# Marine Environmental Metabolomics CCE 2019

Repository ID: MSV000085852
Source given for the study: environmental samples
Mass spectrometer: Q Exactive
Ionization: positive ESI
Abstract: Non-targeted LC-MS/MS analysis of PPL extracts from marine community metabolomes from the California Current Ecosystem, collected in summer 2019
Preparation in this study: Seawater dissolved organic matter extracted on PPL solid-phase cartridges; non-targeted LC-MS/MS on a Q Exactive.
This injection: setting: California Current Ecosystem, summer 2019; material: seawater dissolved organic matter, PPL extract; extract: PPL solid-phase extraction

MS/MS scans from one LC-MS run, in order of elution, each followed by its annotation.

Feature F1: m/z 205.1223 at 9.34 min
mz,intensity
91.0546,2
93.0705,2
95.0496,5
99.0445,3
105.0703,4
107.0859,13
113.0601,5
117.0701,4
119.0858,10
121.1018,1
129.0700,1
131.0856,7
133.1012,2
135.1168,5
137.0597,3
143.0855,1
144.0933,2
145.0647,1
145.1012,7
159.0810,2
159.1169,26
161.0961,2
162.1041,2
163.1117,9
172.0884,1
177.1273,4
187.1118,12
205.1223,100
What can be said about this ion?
Composition C13H17O2+; not identified further.
Annotated peaks: m/z 91.0546 C7H7+ loss of C6H10O2; m/z 93.0705 C7H9+ loss of C6H8O2; m/z 95.0496 C6H7O+ loss of C7H10O; m/z 99.0445 C5H7O2+ loss of C8H10; m/z 105.0703 C8H9+ loss of C5H8O2; m/z 107.0859 C8H11+ loss of C5H6O2; m/z 113.0601 C6H9O2+ loss of C7H8; m/z 117.0701 C9H9+ loss of C4H8O2; m/z 119.0858 C9H11+ loss of C4H6O2; m/z 121.1018 C9H13+ loss of C4H4O2; m/z 129.0700 C10H9+ loss of C3H8O2; m/z 131.0856 C10H11+ loss of C3H6O2; m/z 133.1012 C10H13+ loss of C3H4O2; m/z 135.1168 C10H15+ loss of C3H2O2; m/z 137.0597 C8H9O2+ loss of C5H8; m/z 143.0855 C11H11+ loss of C2H6O2; m/z 145.0647 C10H9O+ loss of C3H8O; m/z 159.0810 C11H11O+ loss of C2H6O; m/z 159.1169 C12H15+ loss of CH2O2; m/z 161.0961 C11H13O+ loss of C2H4O; m/z 163.1117 C11H15O+ loss of C2H2O; m/z 177.1273 C12H17O+ loss of CO; m/z 187.1118 C13H15O+ loss of H2O; m/z 205.1223 C13H17O2+ (precursor)

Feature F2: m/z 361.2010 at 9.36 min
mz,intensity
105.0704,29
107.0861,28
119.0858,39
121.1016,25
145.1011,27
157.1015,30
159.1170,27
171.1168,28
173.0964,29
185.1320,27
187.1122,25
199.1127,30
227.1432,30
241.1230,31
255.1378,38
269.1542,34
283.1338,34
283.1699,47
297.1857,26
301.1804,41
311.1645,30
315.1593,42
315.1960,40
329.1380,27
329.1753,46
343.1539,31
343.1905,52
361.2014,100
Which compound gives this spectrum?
Composition C21H29O5+; not identified further.
Annotated peaks: m/z 105.0704 C8H9+; m/z 107.0861 C8H11+; m/z 119.0858 C9H11+; m/z 121.1016 C9H13+; m/z 159.1170 C12H15+; m/z 171.1168 C13H15+ loss of C8H14O5; m/z 187.1122 C13H15O+ loss of C8H14O4; m/z 199.1127 C14H15O+ loss of C7H14O4; m/z 227.1432 C16H19O+ loss of C5H10O4; m/z 241.1230 C16H17O2+ loss of C5H12O3; m/z 255.1378 C17H19O2+ loss of C4H10O3; m/z 269.1542 C18H21O2+ loss of C3H8O3; m/z 283.1338 C18H19O3+ loss of C3H10O2; m/z 283.1699 C19H23O2+ loss of C2H6O3; m/z 297.1857 C20H25O2+ loss of CH2O2 + H2O; m/z 301.1804 C19H25O3+ loss of C2H4O2; m/z 311.1645 C20H23O3+ loss of CH6O2; m/z 315.1593 C19H23O4+ loss of C2H6O; m/z 315.1960 C20H27O3+ loss of CH2O2; m/z 329.1753 C20H25O4+ loss of CH4O; m/z 343.1905 C21H27O4+ loss of H2O; m/z 361.2014 C21H29O5+ (precursor)

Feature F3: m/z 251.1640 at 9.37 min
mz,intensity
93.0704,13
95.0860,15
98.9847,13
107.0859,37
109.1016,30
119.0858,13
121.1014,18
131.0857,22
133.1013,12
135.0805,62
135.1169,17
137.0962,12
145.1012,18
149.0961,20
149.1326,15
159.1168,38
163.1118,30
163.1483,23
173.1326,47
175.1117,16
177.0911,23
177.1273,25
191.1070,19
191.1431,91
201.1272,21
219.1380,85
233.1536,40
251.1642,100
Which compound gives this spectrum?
Ion C15H23O3+, likely [M+H]+ of C15H22O3; structure open.
Annotated peaks: m/z 93.0704 C7H9+ loss of C8H14O3; m/z 95.0860 C7H11+ loss of C8H12O3; m/z 107.0859 C8H11+ loss of C7H12O3; m/z 109.1016 C8H13+ loss of C7H10O3; m/z 119.0858 C9H11+ loss of C6H12O3; m/z 121.1014 C9H13+ loss of C6H10O3; m/z 131.0857 C10H11+ loss of C5H12O3; m/z 133.1013 C10H13+ loss of C5H10O3; m/z 135.0805 C9H11O+ loss of C6H12O2; m/z 135.1169 C10H15+ loss of C5H8O3; m/z 137.0962 C9H13O+ loss of C6H10O2; m/z 149.0961 C10H13O+ loss of C5H10O2; m/z 149.1326 C11H17+ loss of C4H6O3; m/z 159.1168 C12H15+ loss of C3H8O3; m/z 163.1118 C11H15O+ loss of C4H8O2; m/z 163.1483 C12H19+ loss of C3H4O3; m/z 173.1326 C13H17+ loss of C2H6O3; m/z 175.1117 C12H15O+ loss of C3H8O2; m/z 177.0911 C11H13O2+ loss of C4H10O; m/z 177.1273 C12H17O+ loss of C3H6O2; m/z 191.1070 C12H15O2+ loss of C3H8O; m/z 191.1431 C13H19O+ loss of C2H4O2; m/z 201.1272 C14H17O+ loss of CH6O2; m/z 219.1380 C14H19O2+ loss of CH4O; m/z 233.1536 C15H21O2+ loss of H2O; m/z 251.1642 C15H23O3+ (precursor)

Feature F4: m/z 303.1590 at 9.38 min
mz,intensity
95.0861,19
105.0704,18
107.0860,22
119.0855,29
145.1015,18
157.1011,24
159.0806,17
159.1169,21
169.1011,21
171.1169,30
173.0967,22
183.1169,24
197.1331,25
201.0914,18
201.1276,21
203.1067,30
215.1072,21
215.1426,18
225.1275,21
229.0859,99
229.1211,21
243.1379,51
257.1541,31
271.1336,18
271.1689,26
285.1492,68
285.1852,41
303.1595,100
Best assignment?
Composition C18H23O4+; not identified further.
Annotated peaks: m/z 95.0861 C7H11+; m/z 105.0704 C8H9+ loss of C10H14O4; m/z 107.0860 C8H11+ loss of C10H12O4; m/z 119.0855 C9H11+ loss of C9H12O4; m/z 159.0806 C11H11O+ loss of C7H12O3; m/z 159.1169 C12H15+ loss of C6H8O4; m/z 169.1011 C13H13+ loss of C5H10O4; m/z 171.1169 C13H15+ loss of C5H8O4; m/z 183.1169 C14H15+ loss of C4H8O4; m/z 197.1331 C15H17+ loss of C3H6O4; m/z 201.0914 C13H13O2+ loss of C5H10O2; m/z 201.1276 C14H17O+ loss of C4H6O3; m/z 203.1067 C13H15O2+ loss of C5H8O2; m/z 215.1072 C14H15O2+ loss of C4H8O2; m/z 225.1275 C16H17O+ loss of C2H6O3; m/z 229.0859 C14H13O3+ loss of C4H10O; m/z 243.1379 C16H19O2+ loss of C2H4O2; m/z 257.1541 C17H21O2+ loss of CH2O2; m/z 271.1336 C17H19O3+ loss of CH4O; m/z 285.1492 C18H21O3+ loss of H2O; m/z 303.1595 C18H23O4+ (precursor)

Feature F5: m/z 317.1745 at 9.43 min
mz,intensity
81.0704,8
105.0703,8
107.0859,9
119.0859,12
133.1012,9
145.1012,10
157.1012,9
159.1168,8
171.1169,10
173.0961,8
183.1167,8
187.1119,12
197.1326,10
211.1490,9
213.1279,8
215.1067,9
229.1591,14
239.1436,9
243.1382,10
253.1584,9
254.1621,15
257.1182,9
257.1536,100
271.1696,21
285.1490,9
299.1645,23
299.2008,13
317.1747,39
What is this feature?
Composition C19H25O4+; not identified further.
Annotated peaks: m/z 81.0704 C6H9+; m/z 105.0703 C8H9+; m/z 107.0859 C8H11+; m/z 119.0859 C9H11+ loss of C10H14O4; m/z 133.1012 C10H13+ loss of C9H12O4; m/z 159.1168 C12H15+ loss of C7H10O4; m/z 171.1169 C13H15+ loss of C6H10O4; m/z 183.1167 C14H15+ loss of C5H10O4; m/z 187.1119 C13H15O+ loss of C6H10O3; m/z 197.1326 C15H17+ loss of C4H8O4; m/z 211.1490 C16H19+ loss of C3H6O4; m/z 213.1279 C15H17O+ loss of C4H8O3; m/z 215.1067 C14H15O2+ loss of C5H10O2; m/z 229.1591 C16H21O+ loss of C3H4O3; m/z 239.1436 C17H19O+ loss of C2H6O3; m/z 243.1382 C16H19O2+ loss of C3H6O2; m/z 253.1584 C18H21O+ loss of CH2O2 + H2O; m/z 257.1182 C16H17O3+ loss of C3H8O; m/z 257.1536 C17H21O2+ loss of C2H4O2; m/z 271.1696 C18H23O2+ loss of CH2O2; m/z 285.1490 C18H21O3+ loss of CH4O; m/z 299.1645 C19H23O3+ loss of H2O; m/z 317.1747 C19H25O4+ (precursor)

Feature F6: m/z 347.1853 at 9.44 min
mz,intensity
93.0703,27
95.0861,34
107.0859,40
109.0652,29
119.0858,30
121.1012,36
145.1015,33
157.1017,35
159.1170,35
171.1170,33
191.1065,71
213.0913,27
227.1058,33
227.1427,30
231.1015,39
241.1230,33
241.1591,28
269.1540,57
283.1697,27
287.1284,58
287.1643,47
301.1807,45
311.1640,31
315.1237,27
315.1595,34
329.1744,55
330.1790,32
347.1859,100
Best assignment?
Composition C20H27O5+; not identified further.
Annotated peaks: m/z 93.0703 C7H9+; m/z 95.0861 C7H11+; m/z 107.0859 C8H11+; m/z 109.0652 C7H9O+; m/z 119.0858 C9H11+; m/z 121.1012 C9H13+; m/z 159.1170 C12H15+ loss of C8H12O5; m/z 171.1170 C13H15+ loss of C7H12O5; m/z 191.1065 C12H15O2+ loss of C8H12O3; m/z 213.0913 C14H13O2+ loss of C6H14O3; m/z 231.1015 C14H15O3+ loss of C6H12O2; m/z 241.1230 C16H17O2+ loss of C4H10O3; m/z 241.1591 C17H21O+ loss of C3H6O4; m/z 269.1540 C18H21O2+ loss of C2H6O3; m/z 283.1697 C19H23O2+ loss of CH2O2 + H2O; m/z 287.1284 C17H19O4+ loss of C3H8O; m/z 287.1643 C18H23O3+ loss of C2H4O2; m/z 301.1807 C19H25O3+ loss of CH2O2; m/z 311.1640 C20H23O3+ loss of 2 H2O; m/z 315.1595 C19H23O4+ loss of CH4O; m/z 329.1744 C20H25O4+ loss of H2O; m/z 347.1859 C20H27O5+ (precursor)

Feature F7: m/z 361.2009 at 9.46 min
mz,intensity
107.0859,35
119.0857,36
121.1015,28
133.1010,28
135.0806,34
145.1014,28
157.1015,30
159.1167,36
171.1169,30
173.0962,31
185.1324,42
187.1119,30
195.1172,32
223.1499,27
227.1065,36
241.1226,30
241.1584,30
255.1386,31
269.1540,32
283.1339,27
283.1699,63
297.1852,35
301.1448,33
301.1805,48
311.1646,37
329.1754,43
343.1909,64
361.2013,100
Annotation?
Composition C21H29O5+; not identified further.
Annotated peaks: m/z 107.0859 C8H11+; m/z 119.0857 C9H11+; m/z 121.1015 C9H13+; m/z 133.1010 C10H13+; m/z 135.0806 C9H11O+; m/z 159.1167 C12H15+; m/z 171.1169 C13H15+ loss of C8H14O5; m/z 185.1324 C14H17+ loss of C7H12O5; m/z 187.1119 C13H15O+ loss of C8H14O4; m/z 195.1172 C15H15+ loss of C6H14O5; m/z 227.1065 C15H15O2+ loss of C6H14O3; m/z 241.1226 C16H17O2+ loss of C5H12O3; m/z 241.1584 C17H21O+ loss of C4H8O4; m/z 255.1386 C17H19O2+ loss of C4H10O3; m/z 269.1540 C18H21O2+ loss of C3H8O3; m/z 283.1339 C18H19O3+ loss of C3H10O2; m/z 283.1699 C19H23O2+ loss of C2H6O3; m/z 297.1852 C20H25O2+ loss of CH2O2 + H2O; m/z 301.1448 C18H21O4+ loss of C3H8O; m/z 301.1805 C19H25O3+ loss of C2H4O2; m/z 311.1646 C20H23O3+ loss of CH6O2; m/z 329.1754 C20H25O4+ loss of CH4O; m/z 343.1909 C21H27O4+ loss of H2O; m/z 361.2013 C21H29O5+ (precursor)

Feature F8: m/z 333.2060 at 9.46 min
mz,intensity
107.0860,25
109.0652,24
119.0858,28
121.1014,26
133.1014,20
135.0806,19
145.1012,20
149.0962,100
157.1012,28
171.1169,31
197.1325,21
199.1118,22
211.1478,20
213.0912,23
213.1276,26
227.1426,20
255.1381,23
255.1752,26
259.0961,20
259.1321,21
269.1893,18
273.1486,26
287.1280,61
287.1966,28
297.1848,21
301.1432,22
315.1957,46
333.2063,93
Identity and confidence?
Composition C20H29O4+; not identified further.
Annotated peaks: m/z 107.0860 C8H11+; m/z 109.0652 C7H9O+; m/z 119.0858 C9H11+; m/z 121.1014 C9H13+; m/z 133.1014 C10H13+; m/z 135.0806 C9H11O+ loss of C11H18O3; m/z 149.0962 C10H13O+ loss of C10H16O3; m/z 171.1169 C13H15+ loss of C7H14O4; m/z 197.1325 C15H17+ loss of C5H12O4; m/z 199.1118 C14H15O+ loss of C6H14O3; m/z 211.1478 C16H19+ loss of C4H10O4; m/z 213.1276 C15H17O+ loss of C5H12O3; m/z 255.1381 C17H19O2+ loss of C3H10O2; m/z 255.1752 C18H23O+ loss of C2H6O3; m/z 273.1486 C17H21O3+ loss of C3H8O; m/z 297.1848 C20H25O2+ loss of 2 H2O; m/z 315.1957 C20H27O3+ loss of H2O; m/z 333.2063 C20H29O4+ (precursor)
